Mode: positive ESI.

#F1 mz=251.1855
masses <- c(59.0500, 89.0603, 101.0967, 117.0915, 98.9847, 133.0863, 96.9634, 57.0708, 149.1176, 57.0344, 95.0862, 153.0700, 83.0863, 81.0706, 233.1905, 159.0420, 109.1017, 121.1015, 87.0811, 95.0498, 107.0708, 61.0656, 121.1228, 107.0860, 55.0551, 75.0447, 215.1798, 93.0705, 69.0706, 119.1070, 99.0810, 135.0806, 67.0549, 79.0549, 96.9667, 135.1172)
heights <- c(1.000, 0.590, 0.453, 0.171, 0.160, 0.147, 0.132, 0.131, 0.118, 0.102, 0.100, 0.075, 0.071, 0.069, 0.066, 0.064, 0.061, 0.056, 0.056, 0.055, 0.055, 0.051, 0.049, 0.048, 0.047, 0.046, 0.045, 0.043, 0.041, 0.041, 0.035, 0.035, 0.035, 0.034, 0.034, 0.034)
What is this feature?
C12H27O5+; most likely C12H26O5 as [M+H]+. No structure assigned. Confidence 0.98. Eluted at 20.3 min. Energy setting: 27.5.
Assigned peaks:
55.0551 = C4H7+
57.0344 = C3H5O+
57.0708 = C4H9+
59.0500 = C3H7O+
61.0656 = C3H9O+
69.0706 = C5H9+
75.0447 = C3H7O2+
81.0706 = C6H9+
83.0863 = C6H11+
87.0811 = C5H11O+
89.0603 = C4H9O2+
93.0705 = C7H9+
95.0498 = C6H7O+
95.0862 = C7H11+
101.0967 = C6H13O+
107.0708 = C4H11O3+
107.0860 = C8H11+
109.1017 = C8H13+
117.0915 = C6H13O2+
119.1070 = C6H15O2+
133.0863 = C6H13O3+

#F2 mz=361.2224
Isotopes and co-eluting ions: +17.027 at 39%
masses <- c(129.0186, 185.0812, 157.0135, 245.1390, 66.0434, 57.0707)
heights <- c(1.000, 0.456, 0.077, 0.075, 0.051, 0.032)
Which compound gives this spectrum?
[M+H]+ of Tributyl citrate (C18H32O7); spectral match. CCCCOC(=O)CC(O)(CC(=O)OCCCC)C(=O)OCCCC. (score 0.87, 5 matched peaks). Eluted at 20.3 min. Energy setting: 27.5.
Assigned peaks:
57.0707 = C4H9+
129.0186 = C5H5O4+
157.0135 = C6H5O5+
185.0812 = C9H13O4+

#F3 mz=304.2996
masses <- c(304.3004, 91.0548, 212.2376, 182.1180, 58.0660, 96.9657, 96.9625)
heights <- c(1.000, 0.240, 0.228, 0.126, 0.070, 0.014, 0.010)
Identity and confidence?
Benzododecinium, CCCCCCCCCCCC[N+](C)(C)Cc1ccccc1 or a close isomer (C21H38N, [M]+). Likely class: Benzene and substituted derivatives. Confidence 0.99. Eluted at 20.3 min. Energy setting: 27.5.
Possible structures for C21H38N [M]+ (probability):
Benzododecinium, CCCCCCCCCCCC[N+](C)(C)Cc1ccccc1 0.99
something else 0.01
Assigned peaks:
58.0660 = C3H8N+
91.0548 = C7H7+
212.2376 = C14H30N+
304.3004 = C21H38N+ precursor

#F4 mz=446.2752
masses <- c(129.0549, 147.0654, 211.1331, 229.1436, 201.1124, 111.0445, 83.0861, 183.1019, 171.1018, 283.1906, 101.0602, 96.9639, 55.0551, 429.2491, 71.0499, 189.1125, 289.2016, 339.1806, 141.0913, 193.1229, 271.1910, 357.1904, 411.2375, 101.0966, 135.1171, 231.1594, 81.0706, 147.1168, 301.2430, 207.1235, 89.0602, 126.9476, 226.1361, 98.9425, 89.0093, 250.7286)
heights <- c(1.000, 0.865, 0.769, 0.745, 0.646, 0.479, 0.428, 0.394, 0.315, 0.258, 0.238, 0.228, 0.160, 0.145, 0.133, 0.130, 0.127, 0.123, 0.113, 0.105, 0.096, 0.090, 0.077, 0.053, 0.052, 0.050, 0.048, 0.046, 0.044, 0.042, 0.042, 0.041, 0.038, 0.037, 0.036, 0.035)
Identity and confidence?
C22H40NO8+; most likely C22H36O8 as [M+NH4]+. No structure assigned. Confidence 0.92. Eluted at 20.4 min. Energy setting: 27.5.
Possible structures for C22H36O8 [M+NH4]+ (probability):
O=C1CCCCC(=O)OCCCCOC(=O)CCCCC(=O)OCCCCCCO1 (in silico) 0.09
CC1(C)COC(=O)CCCCC(=O)OCC(C)(C)COC(=O)CCCCC(=O)OC1 0.04
O=C1CCCCCCC(=O)OCCCCOC(=O)CCCCC(=O)OCCCCO1 (in silico) 0.03
something else 0.84
Assigned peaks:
55.0551 = C4H7+
71.0499 = C4H7O+
81.0706 = C6H9+
83.0861 = C6H11+
89.0602 = C4H9O2+
101.0602 = C5H9O2+
101.0966 = C6H13O+
111.0445 = C6H7O2+
129.0549 = C6H9O3+
141.0913 = C8H13O2+
147.0654 = C6H11O4+
147.1168 = C11H15+
171.1018 = C9H15O3+
183.1019 = C10H15O3+
189.1125 = C9H17O4+
193.1229 = C12H17O2+
201.1124 = C10H17O4+
207.1235 = C9H19O5+
211.1331 = C12H19O3+
229.1436 = C12H21O4+
231.1594 = C12H23O4+
271.1910 = C15H27O4+
289.2016 = C15H29O5+
429.2491 = C22H37O8+

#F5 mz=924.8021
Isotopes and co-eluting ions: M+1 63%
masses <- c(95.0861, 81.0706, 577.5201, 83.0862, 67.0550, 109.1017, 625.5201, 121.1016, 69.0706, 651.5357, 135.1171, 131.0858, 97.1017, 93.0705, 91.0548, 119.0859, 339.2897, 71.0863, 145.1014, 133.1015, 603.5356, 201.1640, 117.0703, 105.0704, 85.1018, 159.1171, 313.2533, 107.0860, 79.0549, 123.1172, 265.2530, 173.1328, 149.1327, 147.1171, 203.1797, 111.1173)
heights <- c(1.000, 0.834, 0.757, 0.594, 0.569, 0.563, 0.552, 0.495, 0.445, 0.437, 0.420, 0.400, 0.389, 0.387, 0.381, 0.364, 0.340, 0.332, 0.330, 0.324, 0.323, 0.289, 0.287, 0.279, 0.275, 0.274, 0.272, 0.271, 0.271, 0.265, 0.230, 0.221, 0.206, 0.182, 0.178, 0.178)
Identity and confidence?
[M+NH4]+ of TG 56:6, C59H102O6 (rule-based lipid annotation). Eluted at 20.4 min. Energy setting: 27.5.
Assigned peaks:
67.0550 = C5H7+
69.0706 = C5H9+
71.0863 = C5H11+
79.0549 = C6H7+
81.0706 = C6H9+
83.0862 = C6H11+
85.1018 = C6H13+
91.0548 = C7H7+
93.0705 = C7H9+
95.0861 = C7H11+
97.1017 = C7H13+
105.0704 = C8H9+
107.0860 = C8H11+
109.1017 = C8H13+
111.1173 = C8H15+
117.0703 = C9H9+
119.0859 = C9H11+
131.0858 = C10H11+
133.1015 = C10H13+
145.1014 = C11H13+
147.1171 = C11H15+
159.1171 = C12H15+
173.1328 = C13H17+
201.1640 = C15H21+
203.1797 = C15H23+
265.2530 = C18H33O+
313.2533 = C22H33O+
577.5201 = C37H69O4+
603.5356 = C39H71O4+
625.5201 = C41H69O4+
651.5357 = C43H71O4+

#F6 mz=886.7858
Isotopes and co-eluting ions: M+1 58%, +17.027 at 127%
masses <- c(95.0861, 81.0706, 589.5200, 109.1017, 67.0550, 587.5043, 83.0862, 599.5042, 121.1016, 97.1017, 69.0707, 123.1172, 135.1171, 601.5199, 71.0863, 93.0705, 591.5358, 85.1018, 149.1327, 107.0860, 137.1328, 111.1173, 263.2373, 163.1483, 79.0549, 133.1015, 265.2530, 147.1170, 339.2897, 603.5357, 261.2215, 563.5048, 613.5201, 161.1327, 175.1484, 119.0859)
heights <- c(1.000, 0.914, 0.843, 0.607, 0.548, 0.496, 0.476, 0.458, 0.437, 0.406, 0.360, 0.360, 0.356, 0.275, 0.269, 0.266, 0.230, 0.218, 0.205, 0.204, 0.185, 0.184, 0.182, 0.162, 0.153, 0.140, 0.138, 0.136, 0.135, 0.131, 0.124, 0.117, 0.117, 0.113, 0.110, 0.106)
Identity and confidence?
triacylglycerol; TG 53:4; C56H100O6; [M+NH4]+. Eluted at 20.4 min. Energy setting: 27.5.
Assigned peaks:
67.0550 = C5H7+
69.0707 = C5H9+
71.0863 = C5H11+
79.0549 = C6H7+
81.0706 = C6H9+
83.0862 = C6H11+
85.1018 = C6H13+
93.0705 = C7H9+
95.0861 = C7H11+
97.1017 = C7H13+
107.0860 = C8H11+
109.1017 = C8H13+
111.1173 = C8H15+
119.0859 = C9H11+
133.1015 = C10H13+
137.1328 = C10H17+
147.1170 = C11H15+
161.1327 = C12H17+
163.1483 = C12H19+
175.1484 = C13H19+
263.2373 = C18H31O+
265.2530 = C18H33O+
563.5048 = C36H67O4+
587.5043 = C38H67O4+
589.5200 = C38H69O4+
591.5358 = C38H71O4+
599.5042 = C39H67O4+
601.5199 = C39H69O4+
603.5357 = C39H71O4+
613.5201 = C40H69O4+

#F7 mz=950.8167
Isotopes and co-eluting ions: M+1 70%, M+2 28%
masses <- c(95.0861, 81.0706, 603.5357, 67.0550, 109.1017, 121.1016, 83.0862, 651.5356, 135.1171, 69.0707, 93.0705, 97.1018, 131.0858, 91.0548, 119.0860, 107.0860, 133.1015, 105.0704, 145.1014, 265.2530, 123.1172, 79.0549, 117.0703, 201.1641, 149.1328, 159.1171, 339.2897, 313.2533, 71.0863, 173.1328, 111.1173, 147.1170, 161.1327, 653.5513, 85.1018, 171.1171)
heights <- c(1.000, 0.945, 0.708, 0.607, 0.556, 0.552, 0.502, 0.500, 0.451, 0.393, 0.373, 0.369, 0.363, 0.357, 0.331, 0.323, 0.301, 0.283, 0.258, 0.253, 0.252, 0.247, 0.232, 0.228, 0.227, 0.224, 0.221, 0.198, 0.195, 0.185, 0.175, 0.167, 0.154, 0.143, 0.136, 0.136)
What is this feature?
Level 3: TG 58:7 | C61H104O6 | [M+NH4]+. Eluted at 20.4 min. Energy setting: 27.5.
Assigned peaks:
67.0550 = C5H7+
69.0707 = C5H9+
71.0863 = C5H11+
79.0549 = C6H7+
81.0706 = C6H9+
83.0862 = C6H11+
85.1018 = C6H13+
91.0548 = C7H7+
93.0705 = C7H9+
95.0861 = C7H11+
97.1018 = C7H13+
105.0704 = C8H9+
107.0860 = C8H11+
109.1017 = C8H13+
111.1173 = C8H15+
117.0703 = C9H9+
119.0860 = C9H11+
131.0858 = C10H11+
133.1015 = C10H13+
145.1014 = C11H13+
147.1170 = C11H15+
159.1171 = C12H15+
161.1327 = C12H17+
171.1171 = C13H15+
173.1328 = C13H17+
201.1641 = C15H21+
265.2530 = C18H33O+
313.2533 = C22H33O+
603.5357 = C39H71O4+
651.5356 = C43H71O4+
653.5513 = C43H73O4+

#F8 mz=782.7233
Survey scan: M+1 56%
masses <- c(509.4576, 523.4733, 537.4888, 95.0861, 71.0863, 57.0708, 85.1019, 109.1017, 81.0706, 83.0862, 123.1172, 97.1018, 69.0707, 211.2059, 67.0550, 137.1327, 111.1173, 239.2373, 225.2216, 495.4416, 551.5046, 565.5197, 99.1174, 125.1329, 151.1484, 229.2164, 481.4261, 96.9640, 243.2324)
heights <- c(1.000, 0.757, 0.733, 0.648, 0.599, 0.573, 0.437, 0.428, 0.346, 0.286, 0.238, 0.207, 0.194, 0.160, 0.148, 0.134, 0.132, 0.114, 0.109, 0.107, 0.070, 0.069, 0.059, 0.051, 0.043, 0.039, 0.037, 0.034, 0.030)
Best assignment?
triacylglycerol; TG 45:0; C48H92O6; [M+NH4]+. Eluted at 20.4 min. Energy setting: 27.5.
Assigned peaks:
57.0708 = C4H9+
67.0550 = C5H7+
69.0707 = C5H9+
71.0863 = C5H11+
81.0706 = C6H9+
83.0862 = C6H11+
85.1019 = C6H13+
95.0861 = C7H11+
97.1018 = C7H13+
99.1174 = C7H15+
109.1017 = C8H13+
111.1173 = C8H15+
125.1329 = C9H17+
137.1327 = C10H17+
151.1484 = C11H19+
211.2059 = C14H27O+
225.2216 = C15H29O+
239.2373 = C16H31O+
495.4416 = C31H59O4+
509.4576 = C32H61O4+
523.4733 = C33H63O4+
537.4888 = C34H65O4+
551.5046 = C35H67O4+
565.5197 = C36H69O4+

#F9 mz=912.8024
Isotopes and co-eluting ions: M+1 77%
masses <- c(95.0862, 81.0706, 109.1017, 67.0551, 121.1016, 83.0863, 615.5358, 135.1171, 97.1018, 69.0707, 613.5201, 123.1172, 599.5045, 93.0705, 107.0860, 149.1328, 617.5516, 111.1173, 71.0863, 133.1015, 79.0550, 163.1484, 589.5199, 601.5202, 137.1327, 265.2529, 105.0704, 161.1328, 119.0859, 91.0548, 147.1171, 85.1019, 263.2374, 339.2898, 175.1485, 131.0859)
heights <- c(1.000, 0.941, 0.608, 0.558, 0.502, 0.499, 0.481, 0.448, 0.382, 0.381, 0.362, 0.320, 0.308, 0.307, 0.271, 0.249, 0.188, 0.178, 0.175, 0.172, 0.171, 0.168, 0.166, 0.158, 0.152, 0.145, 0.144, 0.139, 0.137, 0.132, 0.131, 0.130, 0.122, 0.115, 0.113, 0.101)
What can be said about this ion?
triacylglycerol; TG 55:5; C58H102O6; [M+NH4]+. Eluted at 20.4 min. Energy setting: 27.5.
Assigned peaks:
67.0551 = C5H7+
69.0707 = C5H9+
71.0863 = C5H11+
79.0550 = C6H7+
81.0706 = C6H9+
83.0863 = C6H11+
85.1019 = C6H13+
91.0548 = C7H7+
93.0705 = C7H9+
95.0862 = C7H11+
97.1018 = C7H13+
105.0704 = C8H9+
107.0860 = C8H11+
109.1017 = C8H13+
111.1173 = C8H15+
119.0859 = C9H11+
131.0859 = C10H11+
133.1015 = C10H13+
137.1327 = C10H17+
147.1171 = C11H15+
161.1328 = C12H17+
163.1484 = C12H19+
175.1485 = C13H19+
263.2374 = C18H31O+
265.2529 = C18H33O+
339.2898 = C21H39O3+
589.5199 = C38H69O4+
599.5045 = C39H67O4+
601.5202 = C39H69O4+
613.5201 = C40H69O4+
615.5358 = C40H71O4+
617.5516 = C40H73O4+

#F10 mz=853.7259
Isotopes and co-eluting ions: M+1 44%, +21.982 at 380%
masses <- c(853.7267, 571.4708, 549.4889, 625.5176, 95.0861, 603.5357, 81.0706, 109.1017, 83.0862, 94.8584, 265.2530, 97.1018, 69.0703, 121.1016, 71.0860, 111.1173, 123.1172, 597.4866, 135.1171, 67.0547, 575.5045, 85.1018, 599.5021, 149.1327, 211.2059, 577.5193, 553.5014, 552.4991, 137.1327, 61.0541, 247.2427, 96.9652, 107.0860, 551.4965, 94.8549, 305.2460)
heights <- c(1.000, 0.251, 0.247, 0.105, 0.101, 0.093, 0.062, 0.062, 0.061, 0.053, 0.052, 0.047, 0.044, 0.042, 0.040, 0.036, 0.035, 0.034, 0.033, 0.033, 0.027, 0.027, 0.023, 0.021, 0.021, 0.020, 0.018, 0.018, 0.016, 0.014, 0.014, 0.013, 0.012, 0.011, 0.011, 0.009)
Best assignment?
C53H98NaO6+; most likely C53H98O6 as [M+Na]+. No structure assigned. Likely class: Glycerolipids. Confidence 0.92. Eluted at 20.4 min. Energy setting: 27.5.
Assigned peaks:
67.0547 = C5H7+
69.0703 = C5H9+
71.0860 = C5H11+
81.0706 = C6H9+
83.0862 = C6H11+
85.1018 = C6H13+
95.0861 = C7H11+
97.1018 = C7H13+
107.0860 = C8H11+
109.1017 = C8H13+
111.1173 = C8H15+
137.1327 = C10H17+
211.2059 = C14H27O+
247.2427 = C18H31+
265.2530 = C18H33O+
553.5014 = C38H65O2+
571.4708 = C35H64NaO4+
577.5193 = C35H70NaO4+
597.4866 = C37H66NaO4+
599.5021 = C37H68NaO4+
625.5176 = C39H70NaO4+
853.7267 = C53H98NaO6+ precursor

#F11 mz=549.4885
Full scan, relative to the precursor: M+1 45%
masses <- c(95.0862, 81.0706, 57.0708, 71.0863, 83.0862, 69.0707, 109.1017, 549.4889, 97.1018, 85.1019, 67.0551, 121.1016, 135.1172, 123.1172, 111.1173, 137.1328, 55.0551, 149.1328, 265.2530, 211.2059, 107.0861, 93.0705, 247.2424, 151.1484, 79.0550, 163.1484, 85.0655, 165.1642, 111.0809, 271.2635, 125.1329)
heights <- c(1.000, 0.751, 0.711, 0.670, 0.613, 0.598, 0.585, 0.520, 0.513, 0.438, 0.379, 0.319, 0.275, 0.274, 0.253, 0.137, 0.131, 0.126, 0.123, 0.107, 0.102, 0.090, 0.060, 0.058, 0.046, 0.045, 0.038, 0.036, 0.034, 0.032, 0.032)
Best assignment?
C35H65O4+; most likely C35H66O5 as [M+H-H2O]+. No structure assigned. Confidence 0.96. Eluted at 20.4 min. Energy setting: 27.5.
Assigned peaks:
55.0551 = C4H7+
57.0708 = C4H9+
67.0551 = C5H7+
69.0707 = C5H9+
71.0863 = C5H11+
79.0550 = C6H7+
81.0706 = C6H9+
83.0862 = C6H11+
85.1019 = C6H13+
93.0705 = C7H9+
95.0862 = C7H11+
97.1018 = C7H13+
107.0861 = C8H11+
109.1017 = C8H13+
111.1173 = C8H15+
137.1328 = C10H17+
151.1484 = C11H19+
163.1484 = C12H19+
211.2059 = C14H27O+
247.2424 = C18H31+
265.2530 = C18H33O+
549.4889 = C35H65O4+ precursor

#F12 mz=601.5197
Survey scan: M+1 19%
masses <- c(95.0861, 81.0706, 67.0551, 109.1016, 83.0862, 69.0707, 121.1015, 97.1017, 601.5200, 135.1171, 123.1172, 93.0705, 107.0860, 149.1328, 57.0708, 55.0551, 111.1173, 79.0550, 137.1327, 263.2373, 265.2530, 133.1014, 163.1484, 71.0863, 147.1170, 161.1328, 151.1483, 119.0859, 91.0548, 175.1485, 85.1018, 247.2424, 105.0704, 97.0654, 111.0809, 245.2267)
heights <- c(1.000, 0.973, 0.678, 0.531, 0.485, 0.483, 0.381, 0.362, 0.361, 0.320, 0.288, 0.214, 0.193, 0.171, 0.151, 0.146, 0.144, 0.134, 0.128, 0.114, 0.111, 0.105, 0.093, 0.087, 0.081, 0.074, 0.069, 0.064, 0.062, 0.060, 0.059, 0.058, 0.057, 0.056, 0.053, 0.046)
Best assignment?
Ion formula C39H69O4+; adduct and structure open. Confidence 0.99. Eluted at 20.4 min. Energy setting: 27.5.
Assigned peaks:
55.0551 = C4H7+
57.0708 = C4H9+
67.0551 = C5H7+
69.0707 = C5H9+
71.0863 = C5H11+
79.0550 = C6H7+
81.0706 = C6H9+
83.0862 = C6H11+
85.1018 = C6H13+
91.0548 = C7H7+
93.0705 = C7H9+
95.0861 = C7H11+
97.0654 = C6H9O+
97.1017 = C7H13+
105.0704 = C8H9+
107.0860 = C8H11+
109.1016 = C8H13+
111.0809 = C7H11O+
111.1173 = C8H15+
119.0859 = C9H11+
133.1014 = C10H13+
137.1327 = C10H17+
147.1170 = C11H15+
151.1483 = C11H19+
161.1328 = C12H17+
163.1484 = C12H19+
175.1485 = C13H19+
245.2267 = C18H29+
247.2424 = C18H31+
263.2373 = C18H31O+
265.2530 = C18H33O+
601.5200 = C39H69O4+ precursor

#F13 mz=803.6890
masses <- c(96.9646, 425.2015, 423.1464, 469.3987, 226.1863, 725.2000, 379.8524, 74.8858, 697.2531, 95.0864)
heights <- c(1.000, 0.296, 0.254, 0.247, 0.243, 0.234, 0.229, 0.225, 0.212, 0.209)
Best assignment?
Not annotated. Eluted at 20.4 min. Energy setting: 27.5.

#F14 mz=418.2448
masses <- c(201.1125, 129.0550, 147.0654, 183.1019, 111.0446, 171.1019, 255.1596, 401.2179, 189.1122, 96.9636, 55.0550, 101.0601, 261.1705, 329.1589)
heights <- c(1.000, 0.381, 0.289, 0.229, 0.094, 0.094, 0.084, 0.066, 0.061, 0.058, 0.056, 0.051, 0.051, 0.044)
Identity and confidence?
Ion formula C20H36NO8+; adduct and structure open. Confidence 1.00. Eluted at 20.4 min. Energy setting: 27.5.
Assigned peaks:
55.0550 = C4H7+
101.0601 = C5H9O2+
111.0446 = C6H7O2+
129.0550 = C6H9O3+
147.0654 = C6H11O4+
171.1019 = C9H15O3+
183.1019 = C10H15O3+
189.1122 = C9H17O4+
201.1125 = C10H17O4+
255.1596 = C14H23O4+
261.1705 = C13H25O5+
401.2179 = C20H33O8+

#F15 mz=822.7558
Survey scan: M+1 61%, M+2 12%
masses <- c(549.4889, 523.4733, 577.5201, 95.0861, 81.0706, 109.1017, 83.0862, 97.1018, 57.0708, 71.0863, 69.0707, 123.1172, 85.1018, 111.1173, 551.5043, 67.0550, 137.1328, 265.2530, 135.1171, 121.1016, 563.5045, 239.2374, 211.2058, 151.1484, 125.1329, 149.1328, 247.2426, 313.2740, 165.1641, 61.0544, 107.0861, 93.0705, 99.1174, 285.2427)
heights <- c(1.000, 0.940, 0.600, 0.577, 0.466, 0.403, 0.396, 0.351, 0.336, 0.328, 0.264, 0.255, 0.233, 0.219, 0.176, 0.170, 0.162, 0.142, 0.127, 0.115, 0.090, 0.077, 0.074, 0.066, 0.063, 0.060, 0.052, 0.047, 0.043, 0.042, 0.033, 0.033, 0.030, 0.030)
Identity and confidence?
[M+NH4]+ of TG 48:1, C51H96O6 (rule-based lipid annotation). Only the total of carbons and double bonds is known. Eluted at 20.4 min. Energy setting: 27.5.
Assigned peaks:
57.0708 = C4H9+
67.0550 = C5H7+
69.0707 = C5H9+
71.0863 = C5H11+
81.0706 = C6H9+
83.0862 = C6H11+
85.1018 = C6H13+
95.0861 = C7H11+
97.1018 = C7H13+
109.1017 = C8H13+
111.1173 = C8H15+
125.1329 = C9H17+
137.1328 = C10H17+
151.1484 = C11H19+
165.1641 = C12H21+
211.2058 = C14H27O+
239.2374 = C16H31O+
247.2426 = C18H31+
265.2530 = C18H33O+
523.4733 = C33H63O4+
549.4889 = C35H65O4+
551.5043 = C35H67O4+
563.5045 = C36H67O4+
577.5201 = C37H69O4+

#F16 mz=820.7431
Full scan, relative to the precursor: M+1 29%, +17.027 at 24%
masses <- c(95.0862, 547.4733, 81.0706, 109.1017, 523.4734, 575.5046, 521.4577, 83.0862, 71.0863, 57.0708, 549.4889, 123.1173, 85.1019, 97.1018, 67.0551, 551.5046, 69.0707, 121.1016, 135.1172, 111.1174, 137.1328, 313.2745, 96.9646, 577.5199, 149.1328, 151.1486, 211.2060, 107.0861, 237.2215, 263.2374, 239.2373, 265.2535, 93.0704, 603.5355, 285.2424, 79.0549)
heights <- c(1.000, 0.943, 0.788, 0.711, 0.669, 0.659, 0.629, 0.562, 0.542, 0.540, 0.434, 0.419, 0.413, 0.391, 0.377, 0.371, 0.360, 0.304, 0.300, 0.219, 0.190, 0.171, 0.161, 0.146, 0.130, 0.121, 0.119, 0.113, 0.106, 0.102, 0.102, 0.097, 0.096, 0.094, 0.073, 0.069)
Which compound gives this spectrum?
Lipid: TG 48:2 (C51H94O6, [M+NH4]+). Eluted at 20.4 min. Energy setting: 27.5.
Assigned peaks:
57.0708 = C4H9+
67.0551 = C5H7+
69.0707 = C5H9+
71.0863 = C5H11+
79.0549 = C6H7+
81.0706 = C6H9+
83.0862 = C6H11+
85.1019 = C6H13+
93.0704 = C7H9+
95.0862 = C7H11+
97.1018 = C7H13+
107.0861 = C8H11+
109.1017 = C8H13+
111.1174 = C8H15+
137.1328 = C10H17+
151.1486 = C11H19+
211.2060 = C14H27O+
237.2215 = C16H29O+
239.2373 = C16H31O+
263.2374 = C18H31O+
265.2535 = C18H33O+
313.2745 = C19H37O3+
521.4577 = C33H61O4+
523.4734 = C33H63O4+
547.4733 = C35H63O4+
549.4889 = C35H65O4+
551.5046 = C35H67O4+
575.5046 = C37H67O4+
577.5199 = C37H69O4+
603.5355 = C39H71O4+

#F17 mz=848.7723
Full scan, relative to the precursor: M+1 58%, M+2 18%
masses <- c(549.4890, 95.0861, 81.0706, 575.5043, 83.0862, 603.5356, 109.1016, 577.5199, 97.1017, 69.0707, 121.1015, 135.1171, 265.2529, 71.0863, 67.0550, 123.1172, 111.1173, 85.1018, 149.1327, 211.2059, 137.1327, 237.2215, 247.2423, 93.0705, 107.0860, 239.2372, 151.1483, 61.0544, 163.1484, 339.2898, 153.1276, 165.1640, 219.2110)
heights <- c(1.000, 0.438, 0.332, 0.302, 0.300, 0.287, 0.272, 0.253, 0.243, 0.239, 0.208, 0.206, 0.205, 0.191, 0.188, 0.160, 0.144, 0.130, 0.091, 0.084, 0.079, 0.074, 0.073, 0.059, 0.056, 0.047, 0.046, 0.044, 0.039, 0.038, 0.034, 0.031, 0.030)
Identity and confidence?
triacylglycerol; TG 50:2; C53H98O6; [M+NH4]+. Eluted at 20.5 min. Energy setting: 27.5.
Assigned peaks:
67.0550 = C5H7+
69.0707 = C5H9+
71.0863 = C5H11+
81.0706 = C6H9+
83.0862 = C6H11+
85.1018 = C6H13+
93.0705 = C7H9+
95.0861 = C7H11+
97.1017 = C7H13+
107.0860 = C8H11+
109.1016 = C8H13+
111.1173 = C8H15+
137.1327 = C10H17+
151.1483 = C11H19+
211.2059 = C14H27O+
237.2215 = C16H29O+
239.2372 = C16H31O+
247.2423 = C18H31+
549.4890 = C35H65O4+
575.5043 = C37H67O4+
577.5199 = C37H69O4+
603.5356 = C39H71O4+

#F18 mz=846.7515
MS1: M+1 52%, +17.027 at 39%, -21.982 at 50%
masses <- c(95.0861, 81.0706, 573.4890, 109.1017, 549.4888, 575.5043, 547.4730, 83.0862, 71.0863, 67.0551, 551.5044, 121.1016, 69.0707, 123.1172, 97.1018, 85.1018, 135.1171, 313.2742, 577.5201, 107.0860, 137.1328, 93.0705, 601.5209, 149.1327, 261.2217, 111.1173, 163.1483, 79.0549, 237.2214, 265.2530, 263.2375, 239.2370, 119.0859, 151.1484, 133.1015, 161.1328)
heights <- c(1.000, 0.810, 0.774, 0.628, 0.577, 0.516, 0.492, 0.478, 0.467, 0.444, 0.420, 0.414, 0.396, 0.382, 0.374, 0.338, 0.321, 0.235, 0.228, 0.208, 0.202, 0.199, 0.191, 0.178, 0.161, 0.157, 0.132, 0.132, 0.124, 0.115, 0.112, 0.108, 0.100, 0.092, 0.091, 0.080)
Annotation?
C53H100NO6+; most likely C53H96O6 as [M+NH4]+. No structure assigned. Likely class: Glycerolipids. Confidence 0.91. Eluted at 20.5 min. Energy setting: 27.5.
Assigned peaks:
67.0551 = C5H7+
69.0707 = C5H9+
71.0863 = C5H11+
79.0549 = C6H7+
81.0706 = C6H9+
83.0862 = C6H11+
85.1018 = C6H13+
93.0705 = C7H9+
95.0861 = C7H11+
97.1018 = C7H13+
107.0860 = C8H11+
109.1017 = C8H13+
111.1173 = C8H15+
119.0859 = C9H11+
133.1015 = C10H13+
137.1328 = C10H17+
151.1484 = C11H19+
161.1328 = C12H17+
163.1483 = C12H19+
261.2217 = C18H29O+
263.2375 = C18H31O+
265.2530 = C18H33O+
313.2742 = C19H37O3+
547.4730 = C35H63O4+
549.4888 = C35H65O4+
551.5044 = C35H67O4+
573.4890 = C37H65O4+
575.5043 = C37H67O4+
577.5201 = C37H69O4+
601.5209 = C39H69O4+

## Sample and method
Species: Homo sapiens
Acquired on: Thermo Q Exactive Orbitrap
Study design: Lipid composition of human white adipose tissue from abdominal and gluteal depots was compared in paired samples from healthy donors. Lipids were separated by three-phase extraction into neutral (hexane) and polar (acetonitrile) phases and analysed by LC-MS/MS.
Extract: hexane phase (neutral lipids)
Clinical group: healthy
Material: adipose tissue
This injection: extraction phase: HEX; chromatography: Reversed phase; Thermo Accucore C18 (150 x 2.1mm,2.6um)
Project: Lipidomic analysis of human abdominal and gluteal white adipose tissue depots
